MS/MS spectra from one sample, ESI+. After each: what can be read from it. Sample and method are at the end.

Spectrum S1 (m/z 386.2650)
242.175 100 C13H24NO3+ (loss of C6H12N2O2)
114.092 84 C6H12NO+
74.097 15 C4H12N+
146.117 14 C7H16NO2+
69.071 9 C5H9+
227.147 9
129.091 9 C7H13O2+
259.201 8
128.071 6 C6H10NO2+
369.238 5
96.081 4 C6H10N+
111.044 4
226.143 4
115.095 4
97.065 4
305.139 3
100.076 3
351.145 3
ID: Composition C19H36N3O5+; not identified further. Class: Fatty Acyls. Confidence 1.00. It comes off at 4.2 min.

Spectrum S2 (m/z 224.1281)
96.081 100 C6H10N+ (loss of C6H8O3)
114.092 57 C6H12NO+ (loss of C6H6O2)
206.118 54 C12H16NO2+ (loss of H2O)
178.123 53 C11H16NO+ (loss of CH2O2)
224.128 19 C12H18NO3+ precursor
110.060 13 C6H8NO+ (loss of C6H10O2)
69.071 11 C5H9+ (loss of C7H9NO3)
95.050 8 C6H7O+ (loss of C6H11NO2)
180.138 6 C11H18NO+ (loss of CO2)
160.112 5 C11H14N+ (loss of CH2O2 + H2O)
122.060 4 C7H8NO+ (loss of C5H10O2)
111.044 4 C6H7O2+ (loss of C6H11NO)
79.055 3
112.076 3
83.050 3
97.065 3
188.107 3
55.055 3
ID: Composition C12H18NO3+; not identified further. Confidence 1.00. It comes off at 4.2 min.

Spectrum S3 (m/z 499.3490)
114.092 100 C6H12NO+
228.160 27 C12H22NO3+
341.243 11 C18H33N2O4+ (loss of C7H14N2O2)
245.187 8 C12H25N2O3+
227.176 8 C12H23N2O2+
471.355 7 C24H47N4O5+ (loss of CO)
96.081 6 C6H10N+
358.271 5 C18H36N3O4+ (loss of C7H11NO2)
499.351 5 C25H47N4O6+ precursor
209.165 5 C12H21N2O+
74.097 5 C4H12N+
340.260 5 C18H34N3O3+ (loss of C7H13NO3)
481.338 4
132.102 3
453.344 3
255.170 3
113.108 3
322.249 3
ID: C25H47N4O6+; most likely C25H46N4O6 as [M+H]+. No structure assigned. Class: Fatty Acyls. Confidence 0.94. It comes off at 4.2 min.
Possible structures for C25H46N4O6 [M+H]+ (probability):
COC(=O)CCCCC(=O)NCCCCCC(=O)NCCCCCC(=O)NCCCCCC(N)=O (in silico): 0.14
other: 0.86

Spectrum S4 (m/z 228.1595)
228.159 100 C12H22NO3+ precursor
114.092 80 C6H12NO+ (loss of C6H10O2)
69.071 13 C5H9+ (loss of C7H13NO3)
75.045 7 C3H7O2+ (loss of C9H15NO)
112.076 4 C6H10NO+ (loss of C6H12O2)
132.102 4 C6H14NO2+ (loss of C6H8O)
96.081 4 C6H10N+ (loss of C6H12O3)
97.065 3 C6H9O+ (loss of C6H13NO2)
85.065 3
115.075 2
84.081 2
144.102 2
136.112 2
57.070 1
108.081 1
67.055 1
127.075 1
57.041 1
ID: Composition C12H22NO3+; not identified further. Possibly formed in the source. Confidence 1.00. It comes off at 4.3 min.

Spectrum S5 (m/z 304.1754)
114.092 100 C6H12NO+ (loss of C8H14O5)
96.081 13 C6H10N+
240.124 9 C12H18NO4+ (loss of C2H8O2)
115.076 7 C6H11O2+ (loss of C8H15NO4)
69.071 6 C5H9+
172.097 5 C8H14NO3+ (loss of C6H12O3)
140.070 4 C7H10NO2+ (loss of C7H16O4)
55.055 4
74.097 3
222.112 3
258.115 3
146.117 2
113.060 2
129.090 2
158.081 2
73.065 2
286.163 2
127.038 2
ID: C14H26NO6+; most likely C14H25NO6 as [M+H]+. No structure assigned. Confidence 0.90. It comes off at 4.3 min.

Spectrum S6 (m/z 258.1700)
114.092 100 C6H12NO+ (loss of C7H12O3)
146.118 16 C7H16NO2+ (loss of C6H8O2)
85.065 14 C5H9O+ (loss of C8H15NO3)
67.055 12 C5H7+ (loss of C8H17NO4)
113.060 8 C6H9O2+ (loss of C7H15NO2)
129.091 5 C7H13O2+ (loss of C6H11NO2)
69.071 3
258.169 3 C13H24NO4+ precursor
95.050 2
97.065 1
ID: Composition C13H24NO4+; not identified further. Class: Fatty Acyls. Confidence 1.00. It comes off at 4.3 min.

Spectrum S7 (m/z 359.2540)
114.092 100 C6H12NO+
242.175 48 C13H24NO3+ (loss of C5H11NO2)
259.202 38 C13H27N2O3+ (loss of C5H8O2)
341.243 30 C18H33N2O4+ (loss of H2O)
146.118 30 C7H16NO2+
129.091 14 C7H13O2+
327.228 12 C17H31N2O4+ (loss of CH4O)
69.071 11 C5H9+
96.081 7 C6H10N+
228.159 6 C12H22NO3+ (loss of C6H13NO2)
227.175 4 C12H23N2O2+ (loss of C6H12O3)
97.065 4
55.055 3
214.144 3
241.191 3
101.060 3
359.254 2 C18H35N2O5+ precursor
83.050 2
ID: C18H35N2O5+; most likely C18H34N2O5 as [M+H]+. No structure assigned. Class: Fatty Acyls. Confidence 0.99. It comes off at 4.3 min.

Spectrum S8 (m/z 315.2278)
114.092 100 C6H12NO+
100.076 23 C5H10NO+
214.144 15 C11H20NO3+ (loss of C5H11NO)
231.170 8 C11H23N2O3+ (loss of C5H8O)
118.086 8 C5H12NO2+ (loss of C11H19NO2)
101.060 6 C5H9O2+
213.160 4
197.165 3
315.228 3 C16H31N2O4+ precursor
113.108 2
57.071 2
85.065 1
96.081 1
69.071 1
ID: C16H31N2O4+; most likely C16H30N2O4 as [M+H]+. No structure assigned. Class: Fatty Acyls. Confidence 0.99. It comes off at 4.4 min.

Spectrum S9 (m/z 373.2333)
114.092 100 C6H12NO+
242.175 67 C13H24NO3+ (loss of C5H9NO3)
146.118 23 C7H16NO2+
69.071 12 C5H9+
129.091 11 C7H13O2+
228.160 8 C12H22NO3+ (loss of C6H11NO3)
96.081 6 C6H10N+
355.223 5
97.065 4 C6H9O+
259.201 4 C13H27N2O3+ (loss of C5H6O3)
210.112 3
114.056 3
182.118 2
87.045 2
228.123 2
241.191 1
242.154 1
ID: C18H33N2O6+; most likely C18H32N2O6 as [M+H]+. No structure assigned. Class: Fatty Acyls. Confidence 1.00. It comes off at 4.4 min.
Possible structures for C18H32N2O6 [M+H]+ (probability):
COC(=O)CCCCCNC(=O)CCCCCNC(=O)CCCC(=O)O (in silico): 0.18
other: 0.82

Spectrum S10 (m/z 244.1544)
114.092 100 C6H12NO+ (loss of C6H10O3)
71.050 53 C4H7O+ (loss of C8H15NO3)
212.128 33 C11H18NO3+ (loss of CH4O)
138.091 8 C8H12NO+ (loss of C4H10O3)
180.102 5 C10H14NO2+ (loss of C2H8O2)
146.117 3
227.147 2
96.081 2
194.118 2
69.070 2
100.076 2
129.091 2
115.076 1
131.090 1
ID: Composition C12H22NO4+; not identified further. Confidence 1.00. It comes off at 4.5 min.

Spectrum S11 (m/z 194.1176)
152.107 100 C9H14NO+ (loss of C2H2O)
194.118 41 C11H16NO2+ precursor
110.060 37 C6H8NO+ (loss of C5H8O)
122.060 27 C7H8NO+ (loss of C4H8O)
98.060 24 C5H8NO+ (loss of C6H8O)
176.107 18 C11H14NO+ (loss of H2O)
82.066 14 C5H8N+ (loss of C6H8O2)
79.055 10 C6H7+ (loss of C5H9NO2)
56.050 7 C3H6N+ (loss of C8H10O2)
97.065 7 C6H9O+ (loss of C5H7NO)
124.112 7 C8H14N+ (loss of C3H2O2)
134.096 7 C9H12N+ (loss of C2H4O2)
166.122 5 C10H16NO+ (loss of CO)
135.044 5 C8H7O2+ (loss of C3H9N)
69.071 5 C5H9+ (loss of C6H7NO2)
96.045 5 C5H6NO+ (loss of C6H10O)
94.066 4 C6H8N+ (loss of C5H8O2)
131.086 4 C10H11+ (loss of CH5NO2)
ID: Composition C11H16NO2+; not identified further. Confidence 1.00. It comes off at 4.5 min.

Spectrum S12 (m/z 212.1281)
138.091 100 C8H12NO+ (loss of C3H6O2)
152.107 40 C9H14NO+ (loss of C2H4O2)
114.092 39 C6H12NO+ (loss of C5H6O2)
180.102 21 C10H14NO2+ (loss of CH4O)
71.050 21 C4H7O+ (loss of C7H11NO2)
194.118 17 C11H16NO2+ (loss of H2O)
212.128 16 C11H18NO3+ precursor
176.107 8 C11H14NO+ (loss of 2 H2O)
98.060 7 C5H8NO+ (loss of C6H10O2)
110.060 6 C6H8NO+ (loss of C5H10O2)
115.075 5 C6H11O2+ (loss of C5H7NO)
55.055 4 C4H7+ (loss of C7H11NO3)
111.044 4
166.123 4
96.081 4
79.055 3
73.065 2
170.117 2
ID: Composition C11H18NO3+; not identified further. Another ion of the same compound would help confirm this. Confidence 0.97. May be an in-source fragment of S10. It comes off at 4.5 min.

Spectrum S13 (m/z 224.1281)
192.102 100 C11H14NO2+ (loss of CH4O)
69.071 56 C5H9+ (loss of C7H9NO3)
96.045 29 C5H6NO+ (loss of C7H12O2)
164.107 16 C10H14NO+ (loss of C2H4O2)
224.128 9 C12H18NO3+ precursor
97.065 4
87.081 2
129.091 1
ID: Composition C12H18NO3+; not identified further. Confidence 0.99. It comes off at 4.5 min.

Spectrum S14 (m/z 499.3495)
114.092 100 C6H12NO+
242.175 85 C13H24NO3+
355.259 81
146.118 19 C7H16NO2+
259.202 15 C13H27N2O3+
372.286 14 C19H38N3O4+ (loss of C6H9NO2)
129.091 13 C7H13O2+
128.071 11 C6H10NO2+
96.081 9 C6H10N+
69.071 9 C5H9+
482.322 8
209.165 7 C12H21N2O+
499.350 5 C25H47N4O6+ precursor
100.076 5 C5H10NO+
241.191 5 C13H25N2O2+
227.175 5 C12H23N2O2+
228.160 4 C12H22NO3+
111.044 3
ID: C25H47N4O6+; most likely C25H46N4O6 as [M+H]+. No structure assigned. Class: Fatty Acyls. Confidence 0.98. It comes off at 4.6 min.

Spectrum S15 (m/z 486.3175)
114.092 100 C6H12NO+
214.144 29 C11H20NO3+
100.076 27 C5H10NO+
327.228 23 C17H31N2O4+ (loss of C7H13NO3)
228.160 22 C12H22NO3+
96.081 20 C6H10N+
341.244 9 C18H33N2O4+ (loss of C6H11NO3)
115.076 8 C6H11O2+
74.097 7 C4H12N+
231.171 7 C11H23N2O3+
210.113 7 C11H16NO3+
209.165 6 C12H21N2O+
227.176 5 C12H23N2O2+
213.160 4 C11H21N2O2+
454.292 4 C23H40N3O6+ (loss of CH4O)
118.087 4
69.071 4
486.316 4 C24H44N3O7+ precursor
ID: Composition C24H44N3O7+; not identified further. Possibly formed in the source. Confidence 1.00. It comes off at 4.6 min.

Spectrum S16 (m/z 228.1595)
114.092 100 C6H12NO+ (loss of C6H10O2)
210.149 86 C12H20NO2+ (loss of H2O)
192.138 62 C12H18NO+ (loss of 2 H2O)
228.159 52 C12H22NO3+ precursor
126.092 22 C7H12NO+ (loss of C5H10O2)
96.081 21 C6H10N+ (loss of C6H12O3)
69.071 15 C5H9+ (loss of C7H13NO3)
98.097 9 C6H12N+ (loss of C6H10O3)
182.154 7 C11H20NO+ (loss of CH2O2)
97.065 5 C6H9O+ (loss of C6H13NO2)
132.102 4
79.055 3
115.076 3
142.086 3
84.081 2
147.117 2
175.111 2
164.142 2
ID: Composition C12H22NO3+; not identified further. Possibly formed in the source. Confidence 1.00. It comes off at 4.7 min.

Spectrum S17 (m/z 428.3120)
114.092 100 C6H12NO+
228.160 26 C12H22NO3+
341.244 15 C18H33N2O4+ (loss of C4H9NO)
74.097 10 C4H12N+
245.186 8 C12H25N2O3+ (loss of C10H17NO2)
227.175 7 C12H23N2O2+
210.113 6 C11H16NO3+
96.081 5 C6H10N+
358.270 4
340.260 4 C18H34N3O3+ (loss of C4H8O2)
209.165 4 C12H21N2O+
428.312 4 C22H42N3O5+ precursor
132.102 4 C6H14NO2+
182.118 3
69.070 3
113.108 3
183.150 3
355.224 2
ID: C22H42N3O5+; most likely C22H41N3O5 as [M+H]+. No structure assigned. Class: Fatty Acyls. Confidence 0.94. It comes off at 4.7 min.

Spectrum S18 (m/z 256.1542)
114.092 100 C6H12NO+ (loss of C7H10O3)
224.128 24 C12H18NO3+ (loss of CH4O)
96.081 19 C6H10N+ (loss of C7H12O4)
256.154 10 C13H22NO4+ precursor
69.071 8 C5H9+ (loss of C8H13NO4)
83.050 8 C5H7O+ (loss of C8H15NO3)
140.071 5 C7H10NO2+ (loss of C6H12O2)
146.118 5 C7H16NO2+ (loss of C6H6O2)
111.044 5 C6H7O2+ (loss of C7H15NO2)
172.097 5 C8H14NO3+ (loss of C5H8O)
206.118 4 C12H16NO2+ (loss of CH6O2)
129.091 3
158.081 2
55.055 2
97.065 2
112.076 2
214.144 2
115.095 1
ID: Composition C13H22NO4+; not identified further. Confidence 0.99. It comes off at 4.7 min.

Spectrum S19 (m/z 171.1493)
89.071 100 C3H9N2O+ (loss of C6H10)
171.149 90 C9H19N2O+ precursor
72.045 87 C3H6NO+ (loss of C6H13N)
83.086 23 C6H11+ (loss of C3H8N2O)
55.055 9 C4H7+ (loss of C5H12N2O)
156.094 1
ID: C9H19N2O+; most likely C9H18N2O as [M+H]+. No structure assigned. Confidence 0.91. It comes off at 4.7 min.
Possible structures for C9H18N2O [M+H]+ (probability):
3-Cyclohexyl-1,1-dimethylurea, CN(C)C(=O)NC1CCCCC1: 0.14
other: 0.86

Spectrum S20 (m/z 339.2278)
208.133 100 C12H18NO2+ (loss of C6H13NO2)
114.092 85 C6H12NO+
96.081 73 C6H10N+
95.050 56 C6H7O+
339.228 24 C18H31N2O4+ precursor
207.149 17 C12H19N2O+ (loss of C6H12O3)
132.102 13 C6H14NO2+
69.070 11 C5H9+
191.107 11 C12H15O2+ (loss of C6H16N2O2)
149.060 10 C9H9O2+ (loss of C9H22N2O2)
321.216 10
194.117 8 C11H16NO2+ (loss of C7H15NO2)
152.107 7 C9H14NO+ (loss of C9H17NO3)
190.123 6 C12H16NO+ (loss of C6H15NO3)
228.160 5 C12H22NO3+ (loss of C6H9NO)
275.127 5
59.050 4 C3H7O+
97.065 4
ID: Composition C18H31N2O4+; not identified further. Confidence 1.00. It comes off at 4.7 min.

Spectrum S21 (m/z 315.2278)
114.092 100 C6H12NO+
146.118 12 C7H16NO2+ (loss of C9H15NO2)
242.175 11 C13H24NO3+ (loss of C3H7NO)
129.091 6 C7H13O2+ (loss of C9H18N2O2)
69.071 5 C5H9+
315.228 4 C16H31N2O4+ precursor
259.202 4 C13H27N2O3+ (loss of C3H4O)
156.138 3
241.191 3
169.133 2
228.159 2
170.118 2
97.065 2
96.081 1
113.108 1
115.076 1
283.202 1
ID: C16H31N2O4+; most likely C16H30N2O4 as [M+H]+. No structure assigned. Class: Fatty Acyls. Confidence 0.98. It comes off at 4.7 min.
Possible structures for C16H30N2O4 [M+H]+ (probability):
CCC(=O)NCCCCCC(=O)NCCCCCC(=O)OC (in silico): 0.13
other: 0.87

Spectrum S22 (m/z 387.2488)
242.175 100 C13H24NO3+ (loss of C6H11NO3)
114.092 98 C6H12NO+
146.118 20 C7H16NO2+
69.071 12 C5H9+
129.091 12 C7H13O2+
228.160 11 C12H22NO3+ (loss of C7H13NO3)
369.238 5
96.081 4 C6H10N+
259.202 4 C13H27N2O3+ (loss of C6H8O3)
97.065 3
241.191 2
387.250 1 C19H35N2O6+ precursor
111.045 1
101.060 1
ID: C19H35N2O6+; most likely C19H34N2O6 as [M+H]+. No structure assigned. Class: Fatty Acyls. Confidence 1.00. It comes off at 4.8 min.
Possible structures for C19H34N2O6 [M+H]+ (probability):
COC(=O)CCCCCNC(=O)CCCCCNC(=O)CCCCC(=O)O (in silico): 0.16
other: 0.84

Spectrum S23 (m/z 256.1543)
114.092 100 C6H12NO+ (loss of C7H10O3)
224.128 26 C12H18NO3+ (loss of CH4O)
96.081 18 C6H10N+ (loss of C7H12O4)
256.154 11 C13H22NO4+ precursor
83.050 8 C5H7O+ (loss of C8H15NO3)
69.071 8 C5H9+ (loss of C8H13NO4)
140.071 6 C7H10NO2+ (loss of C6H12O2)
111.044 5 C6H7O2+ (loss of C7H15NO2)
146.118 4 C7H16NO2+ (loss of C6H6O2)
206.118 4
172.097 4
129.091 3
112.076 2
158.081 2
55.055 2
67.055 2
214.144 1
97.065 1
ID: Composition C13H22NO4+; not identified further. Confidence 0.99. It comes off at 4.8 min.

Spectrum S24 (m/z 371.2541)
114.092 100 C6H12NO+
208.133 16 C12H18NO2+ (loss of C7H17NO3)
146.118 15 C7H16NO2+
242.175 12 C13H24NO3+ (loss of C6H11NO2)
96.081 9 C6H10N+
353.244 9 C19H33N2O4+ (loss of H2O)
129.091 7 C7H13O2+
69.071 7 C5H9+
95.050 7 C6H7O+
259.202 5 C13H27N2O3+ (loss of C6H8O2)
67.055 5 C5H7+
241.191 4
97.065 2
85.065 2
228.159 2
225.160 2
113.108 2
227.175 1
ID: C19H35N2O5+; most likely C19H34N2O5 as [M+H]+. No structure assigned. Class: Fatty Acyls. Confidence 0.90. It comes off at 4.8 min.

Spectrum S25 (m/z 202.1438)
170.118 100 C9H16NO2+ (loss of CH4O)
125.096 68 C8H13O+ (loss of C2H7NO2)
97.102 55 C7H13+ (loss of C3H7NO3)
107.086 37 C8H11+ (loss of C2H9NO3)
135.081 27 C9H11O+ (loss of CH9NO2)
83.086 26 C6H11+ (loss of C4H9NO3)
153.091 23 C9H13O2+ (loss of CH7NO)
142.123 19 C8H16NO+ (loss of C2H4O2)
55.055 15 C4H7+ (loss of C6H13NO3)
124.112 12 C8H14N+ (loss of C2H6O3)
79.055 10 C6H7+ (loss of C4H13NO3)
67.055 9 C5H7+ (loss of C5H13NO3)
152.107 8 C9H14NO+ (loss of CH6O2)
93.070 7 C7H9+ (loss of C3H11NO3)
81.070 5 C6H9+ (loss of C4H11NO3)
69.034 4 C4H5O+ (loss of C6H15NO2)
171.102 4 C9H15O3+ (loss of CH5N)
109.102 4
ID: C10H20NO3+; most likely C10H19NO3 as [M+H]+. No structure assigned. Class: Fatty Acyls. Confidence 0.99. It comes off at 4.8 min.
Possible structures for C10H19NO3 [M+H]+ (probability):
methyl 9-amino-9-oxononanoate, COC(=O)CCCCCCCC(N)=O: 0.42
10-amino-10-oxodecanoic acid, NC(=O)CCCCCCCCC(=O)O: 0.03
8-amino-3,6-dimethyl-8-oxooctanoic acid, CC(CCC(C)CC(=O)O)CC(N)=O: 0.03
other: 0.52

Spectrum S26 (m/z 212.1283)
152.107 100 C9H14NO+ (loss of C2H4O2)
194.118 33 C11H16NO2+ (loss of H2O)
98.061 24 C5H8NO+ (loss of C6H10O2)
176.107 23 C11H14NO+ (loss of 2 H2O)
69.071 15 C5H9+ (loss of C6H9NO3)
110.060 14 C6H8NO+ (loss of C5H10O2)
180.102 10 C10H14NO2+ (loss of CH4O)
114.092 8 C6H12NO+ (loss of C5H6O2)
55.019 7 C3H3O+ (loss of C8H15NO2)
96.045 6 C5H6NO+ (loss of C6H12O2)
166.123 5 C10H16NO+ (loss of CH2O2)
97.065 5 C6H9O+ (loss of C5H9NO2)
170.118 5 C9H16NO2+ (loss of C2H2O)
96.081 4
84.045 4
84.081 3
162.092 3
112.076 3
ID: Composition C11H18NO3+; not identified further. Confidence 1.00. It comes off at 4.8 min.

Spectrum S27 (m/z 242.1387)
96.081 100 C6H10N+ (loss of C6H10O4)
114.055 63 C5H8NO2+ (loss of C7H12O2)
69.071 44 C5H9+ (loss of C7H11NO4)
210.112 39 C11H16NO3+ (loss of CH4O)
182.118 28 C10H16NO2+ (loss of C2H4O2)
86.061 24 C4H8NO+ (loss of C8H12O3)
97.065 23 C6H9O+ (loss of C6H11NO3)
214.144 21 C11H20NO3+ (loss of CO)
126.055 18 C6H8NO2+ (loss of C6H12O2)
114.092 18 C6H12NO+ (loss of C6H8O3)
129.091 14 C7H13O2+ (loss of C5H7NO2)
98.060 11 C5H8NO+ (loss of C7H12O3)
192.102 9 C11H14NO2+ (loss of CH6O2)
228.123 8 C11H18NO4+ (loss of CH2)
79.055 7 C6H7+ (loss of C6H13NO4)
97.029 6 C5H5O2+ (loss of C7H15NO2)
168.102 5 C9H14NO2+ (loss of C3H6O2)
87.081 4
ID: Composition C12H20NO4+; not identified further. Class: Fatty Acyls. Confidence 1.00. It comes off at 4.9 min.

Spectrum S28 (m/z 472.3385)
74.097 100 C4H12N+
114.092 75 C6H12NO+
454.326 23
242.175 22 C13H24NO3+
372.286 18 C19H38N3O4+ (loss of C5H8O2)
57.071 12 C4H9+
146.117 10 C7H16NO2+
59.050 8 C3H7O+
259.200 8
96.081 7 C6H10N+
227.175 7
355.257 6
399.247 5
89.060 5
236.128 4 C13H18NO3+
129.091 4 C7H13O2+
209.164 4
254.138 4
ID: C24H46N3O6+; most likely C24H45N3O6 as [M+H]+. No structure assigned. Confidence 0.96. It comes off at 4.9 min.

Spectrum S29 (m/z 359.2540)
114.092 100 C6H12NO+
341.243 17
112.076 16 C6H10NO+
127.076 12 C7H11O2+
327.228 11
144.102 10 C7H14NO2+
85.065 8 C5H9O+
240.160 8 C13H22NO3+ (loss of C5H13NO2)
257.186 7
226.144 5 C12H20NO3+ (loss of C6H15NO2)
130.087 4
69.070 4
258.170 3
162.112 3
243.171 3
275.196 2
57.071 2
67.055 2
ID: C18H35N2O5+; most likely C18H34N2O5 as [M+H]+. No structure assigned. Class: Fatty Acyls. Confidence 0.97. It comes off at 4.9 min.

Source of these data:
Source given for the study: environmental samples
Instrument: Q Exactive
Study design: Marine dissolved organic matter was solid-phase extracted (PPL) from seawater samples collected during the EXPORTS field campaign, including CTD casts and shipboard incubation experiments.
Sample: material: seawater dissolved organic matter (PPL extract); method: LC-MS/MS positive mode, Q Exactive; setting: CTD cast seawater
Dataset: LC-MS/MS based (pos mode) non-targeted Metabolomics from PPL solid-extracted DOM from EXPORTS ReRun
